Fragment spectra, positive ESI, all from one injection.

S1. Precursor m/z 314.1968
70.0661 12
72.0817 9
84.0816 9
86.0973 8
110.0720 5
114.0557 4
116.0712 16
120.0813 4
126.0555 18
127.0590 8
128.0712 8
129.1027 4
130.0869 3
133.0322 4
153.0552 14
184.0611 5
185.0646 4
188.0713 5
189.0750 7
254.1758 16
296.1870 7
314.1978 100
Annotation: Likely formula C16H27NO5 ([M+H]+, ion C16H28NO5+). Likely class: Carboxylic acids and derivatives. RT 10.6 min.
Assigned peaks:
70.0661 = C4H8N+
72.0817 = C4H10N+
84.0816 = C5H10N+
86.0973 = C5H12N+
114.0557 = C5H8NO2+
116.0712 = C5H10NO2+
120.0813 = C8H10N+
126.0555 = C6H8NO2+
128.0712 = C6H10NO2+
130.0869 = C6H12NO2+
153.0552 = C8H9O3+
184.0611 = C8H10NO4+
254.1758 = C14H24NO3+ (C2H4O2 lost)
296.1870 = C16H26NO4+ (H2O lost)
314.1978 = precursor

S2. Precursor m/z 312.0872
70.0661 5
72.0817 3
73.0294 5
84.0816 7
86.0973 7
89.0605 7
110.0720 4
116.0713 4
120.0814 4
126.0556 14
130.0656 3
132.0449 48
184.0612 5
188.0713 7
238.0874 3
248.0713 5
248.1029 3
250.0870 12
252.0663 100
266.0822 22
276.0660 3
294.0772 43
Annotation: Composition C17H14NO5+; not identified further. RT 10.6 min.
Assigned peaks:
73.0294 = C3H5O2+
126.0556 = C6H8NO2+
132.0449 = C8H6NO+
188.0713 = C11H10NO2+
248.0713 = C16H10NO2+ (CH2O2 + H2O lost)
250.0870 = C16H12NO2+ (CH2O3 lost)
252.0663 = C15H10NO3+ (C2H4O2 lost)
266.0822 = C16H12NO3+ (CH2O2 lost)
294.0772 = C17H12NO4+ (H2O lost)

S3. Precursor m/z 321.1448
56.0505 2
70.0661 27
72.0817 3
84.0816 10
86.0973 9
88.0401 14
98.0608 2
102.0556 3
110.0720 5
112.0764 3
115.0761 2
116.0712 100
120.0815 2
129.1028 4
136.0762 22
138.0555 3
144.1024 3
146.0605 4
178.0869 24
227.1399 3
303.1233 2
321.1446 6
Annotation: Likely formula C16H20N2O5 ([M+H]+, ion C16H21N2O5+). Likely class: Carboxylic acids and derivatives. RT 10.5 min.
Chance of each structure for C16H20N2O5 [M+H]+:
CC(=O)NC(Cc1ccc(O)cc1)C(=O)N1CCCC1C(=O)O (in silico) 20%
something else 80%
Assigned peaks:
70.0661 = C4H8N+
84.0816 = C5H10N+
86.0973 = C5H12N+
88.0401 = C3H6NO2+
116.0712 = C5H10NO2+
129.1028 = C6H13N2O+
136.0762 = C8H10NO+
178.0869 = C10H12NO2+
321.1446 = precursor

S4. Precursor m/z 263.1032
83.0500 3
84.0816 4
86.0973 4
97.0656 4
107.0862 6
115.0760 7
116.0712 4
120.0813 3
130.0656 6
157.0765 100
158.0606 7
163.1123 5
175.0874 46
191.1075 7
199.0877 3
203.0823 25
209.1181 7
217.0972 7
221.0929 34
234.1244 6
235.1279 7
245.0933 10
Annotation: Likely formula C13H14N2O4 ([M+H]+, ion C13H15N2O4+). Likely class: Indoles and derivatives. RT 10.5 min.
Chance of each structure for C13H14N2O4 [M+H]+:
CC(=O)N1C(C(=O)O)CC2(O)c3ccccc3NC12 40%
2-acetamido-3-(2-oxo-1,3-dihydroindol-3-yl)propanoic acid, CC(=O)NC(CC1C(=O)Nc2ccccc21)C(=O)O 16%
something else 44%
Assigned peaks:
107.0862 = C8H11+
115.0760 = C6H11O2+
130.0656 = C9H8N+
157.0765 = C10H9N2+
158.0606 = C10H8NO+
163.1123 = C11H15O+ (C2N2O3 lost)
175.0874 = C10H11N2O+ (C3H4O3 lost)
191.1075 = C12H15O2+ (CN2O2 lost)
203.0823 = C11H11N2O2+ (C2H4O2 lost)
221.0929 = C11H13N2O3+ (C2H2O lost)
245.0933 = C13H13N2O3+ (H2O lost)

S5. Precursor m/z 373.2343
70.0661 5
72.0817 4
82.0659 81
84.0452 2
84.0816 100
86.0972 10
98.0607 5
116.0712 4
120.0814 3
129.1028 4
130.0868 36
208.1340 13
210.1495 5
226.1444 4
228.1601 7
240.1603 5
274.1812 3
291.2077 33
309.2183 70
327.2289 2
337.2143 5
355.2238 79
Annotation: Likely formula C18H32N2O6 ([M+H]+, ion C18H33N2O6+). Likely class: Carboxylic acids and derivatives. RT 10.5 min.
Assigned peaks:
70.0661 = C4H8N+
72.0817 = C4H10N+
82.0659 = C5H8N+
84.0816 = C5H10N+
86.0972 = C5H12N+
98.0607 = C5H8NO+
116.0712 = C5H10NO2+
129.1028 = C6H13N2O+
130.0868 = C6H12NO2+
208.1340 = C12H18NO2+
210.1495 = C12H20NO2+
226.1444 = C12H20NO3+
228.1601 = C12H22NO3+
240.1603 = C13H22NO3+
291.2077 = C17H27N2O2+ (CH6O4 lost)
309.2183 = C17H29N2O3+ (CH2O2 + H2O lost)
337.2143 = C18H29N2O4+ (2 H2O lost)
355.2238 = C18H31N2O5+ (H2O lost)

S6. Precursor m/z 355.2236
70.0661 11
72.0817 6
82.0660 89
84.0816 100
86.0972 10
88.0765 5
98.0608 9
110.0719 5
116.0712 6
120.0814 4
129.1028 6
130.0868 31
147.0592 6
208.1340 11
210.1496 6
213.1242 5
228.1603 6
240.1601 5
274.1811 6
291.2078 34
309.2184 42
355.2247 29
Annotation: Composition C18H31N2O5+; not identified further. Another ion of the same compound would help confirm this. RT 10.5 min.
Assigned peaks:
70.0661 = C4H8N+
72.0817 = C4H10N+
82.0660 = C5H8N+
84.0816 = C5H10N+
86.0972 = C5H12N+
88.0765 = C4H10NO+
98.0608 = C5H8NO+
116.0712 = C5H10NO2+
129.1028 = C6H13N2O+
130.0868 = C6H12NO2+
208.1340 = C12H18NO2+
210.1496 = C12H20NO2+
213.1242 = C10H17N2O3+
228.1603 = C12H22NO3+
240.1601 = C13H22NO3+
274.1811 = C17H24NO2+ (CH7NO3 lost)
291.2078 = C17H27N2O2+ (CH2O2 + H2O lost)
309.2184 = C17H29N2O3+ (CH2O2 lost)
355.2247 = precursor

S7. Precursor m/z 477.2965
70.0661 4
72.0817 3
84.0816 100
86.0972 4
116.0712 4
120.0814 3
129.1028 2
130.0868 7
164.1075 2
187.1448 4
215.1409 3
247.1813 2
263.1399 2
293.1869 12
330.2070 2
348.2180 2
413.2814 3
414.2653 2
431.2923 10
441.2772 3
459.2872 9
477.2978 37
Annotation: Composition C26H41N2O6+; not identified further. RT 10.5 min.
Chance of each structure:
CCCCCC(O)C=CC1=C(CC=CCCCC(=O)O)C(C)(O)N(CCCCC(N)C(=O)O)C1=O as [M+H-H2O]+ 8%
CCCCCC(=O)C=CC1=C(CC=CCCCC(=O)O)C(C)N(CCCCC(N)C(=O)O)C1=O as [M+H]+ (in silico) 4%
something else 88%
Assigned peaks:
84.0816 = C5H10N+
116.0712 = C5H10NO2+
130.0868 = C6H12NO2+
293.1869 = C16H25N2O3+
431.2923 = C25H39N2O4+ (CH2O2 lost)
459.2872 = C26H39N2O5+ (H2O lost)
477.2978 = precursor

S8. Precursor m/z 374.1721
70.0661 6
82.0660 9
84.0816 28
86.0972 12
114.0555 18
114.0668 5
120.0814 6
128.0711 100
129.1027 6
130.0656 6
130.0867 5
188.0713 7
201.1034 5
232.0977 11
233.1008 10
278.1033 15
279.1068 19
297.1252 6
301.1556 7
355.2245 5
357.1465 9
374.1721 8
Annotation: Likely formula C19H23N3O5 ([M+H]+, ion C19H24N3O5+). Likely class: Carboxylic acids and derivatives. RT 10.6 min.
Assigned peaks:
70.0661 = C4H8N+
82.0660 = C5H8N+
84.0816 = C5H10N+
86.0972 = C5H12N+
114.0555 = C5H8NO2+
114.0668 = C4H8N3O+
120.0814 = C8H10N+
128.0711 = C6H10NO2+
129.1027 = C6H13N2O+
130.0656 = C9H8N+
130.0867 = C6H12NO2+
188.0713 = C11H10NO2+
201.1034 = C12H13N2O+
232.0977 = C13H14NO3+
278.1033 = C14H16NO5+ (C5H8N2 lost)
297.1252 = C17H17N2O3+ (C2H7NO2 lost)
301.1556 = C17H21N2O3+ (C2H3NO2 lost)
357.1465 = C19H21N2O5+ (NH3 lost)
374.1721 = precursor

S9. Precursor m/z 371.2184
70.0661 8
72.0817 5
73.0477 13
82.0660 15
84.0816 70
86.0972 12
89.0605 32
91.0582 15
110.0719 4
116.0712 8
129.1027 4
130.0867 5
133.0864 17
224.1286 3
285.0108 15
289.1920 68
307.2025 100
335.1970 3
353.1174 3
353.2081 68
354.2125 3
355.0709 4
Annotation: Ion formula probably C18H31N2O6+. RT 10.5 min.
Assigned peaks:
70.0661 = C4H8N+
72.0817 = C4H10N+
82.0660 = C5H8N+
84.0816 = C5H10N+
86.0972 = C5H12N+
89.0605 = C4H9O2+
116.0712 = C5H10NO2+
129.1027 = C6H13N2O+
130.0867 = C6H12NO2+
133.0864 = C6H13O3+
289.1920 = C17H25N2O2+ (CH6O4 lost)
307.2025 = C17H27N2O3+ (CH2O2 + H2O lost)
353.2081 = C18H29N2O5+ (H2O lost)

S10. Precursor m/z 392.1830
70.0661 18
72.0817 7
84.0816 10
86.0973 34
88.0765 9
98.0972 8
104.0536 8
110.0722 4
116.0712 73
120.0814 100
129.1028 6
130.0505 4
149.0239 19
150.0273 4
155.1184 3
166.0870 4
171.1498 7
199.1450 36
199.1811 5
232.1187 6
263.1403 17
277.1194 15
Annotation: Composition C19H26N3O6+; not identified further. Another ion of the same compound would help confirm this. RT 10.6 min.
Assigned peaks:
70.0661 = C4H8N+
72.0817 = C4H10N+
84.0816 = C5H10N+
86.0973 = C5H12N+
88.0765 = C4H10NO+
98.0972 = C6H12N+
116.0712 = C5H10NO2+
120.0814 = C8H10N+
129.1028 = C6H13N2O+
149.0239 = C8H5O3+
171.1498 = C9H19N2O+
199.1450 = C10H19N2O2+
232.1187 = C10H18NO5+
263.1403 = C14H19N2O3+
277.1194 = C14H17N2O4+

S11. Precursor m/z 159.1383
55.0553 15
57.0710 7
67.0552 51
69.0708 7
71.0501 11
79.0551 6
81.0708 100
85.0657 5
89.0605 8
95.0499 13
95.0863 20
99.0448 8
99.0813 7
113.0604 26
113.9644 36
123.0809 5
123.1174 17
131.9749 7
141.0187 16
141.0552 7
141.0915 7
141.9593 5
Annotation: Likely formula C9H18O2 ([M+H]+, ion C9H19O2+). RT 10.5 min.
Assigned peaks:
55.0553 = C4H7+
57.0710 = C4H9+
67.0552 = C5H7+ (C4H12O2 lost)
69.0708 = C5H9+ (C4H10O2 lost)
71.0501 = C4H7O+ (C5H12O lost)
79.0551 = C6H7+ (C3H12O2 lost)
81.0708 = C6H9+ (C3H10O2 lost)
85.0657 = C5H9O+ (C4H10O lost)
95.0863 = C7H11+ (C2H8O2 lost)
99.0813 = C6H11O+ (C3H8O lost)
123.1174 = C9H15+ (2 H2O lost)

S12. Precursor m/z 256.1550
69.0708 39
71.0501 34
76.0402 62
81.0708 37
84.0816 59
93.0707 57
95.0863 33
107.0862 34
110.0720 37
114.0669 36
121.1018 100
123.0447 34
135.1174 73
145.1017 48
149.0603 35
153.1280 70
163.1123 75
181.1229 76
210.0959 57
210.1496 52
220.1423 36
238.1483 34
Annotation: Composition C13H22NO4+; not identified further. Likely class: Carboxylic acids and derivatives. RT 10.5 min.
Assigned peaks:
69.0708 = C5H9+
71.0501 = C4H7O+
76.0402 = C2H6NO2+
81.0708 = C6H9+
84.0816 = C5H10N+
93.0707 = C7H9+
95.0863 = C7H11+
107.0862 = C8H11+
121.1018 = C9H13+
123.0447 = C7H7O2+
135.1174 = C10H15+
145.1017 = C11H13+
153.1280 = C10H17O+
163.1123 = C11H15O+ (C2H7NO3 lost)
181.1229 = C11H17O2+ (C2H5NO2 lost)
210.1496 = C12H20NO2+ (CH2O2 lost)

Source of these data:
Source: Mus musculus
Mass spectrometer: Q-Exactive
Study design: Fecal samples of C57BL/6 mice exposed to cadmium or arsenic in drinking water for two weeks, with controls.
Strain: C57BL/6
Medium: drinking water
Method: nanoLC Q-Exactive positive DDA
Time: 2 weeks exposure
Material: feces
Title: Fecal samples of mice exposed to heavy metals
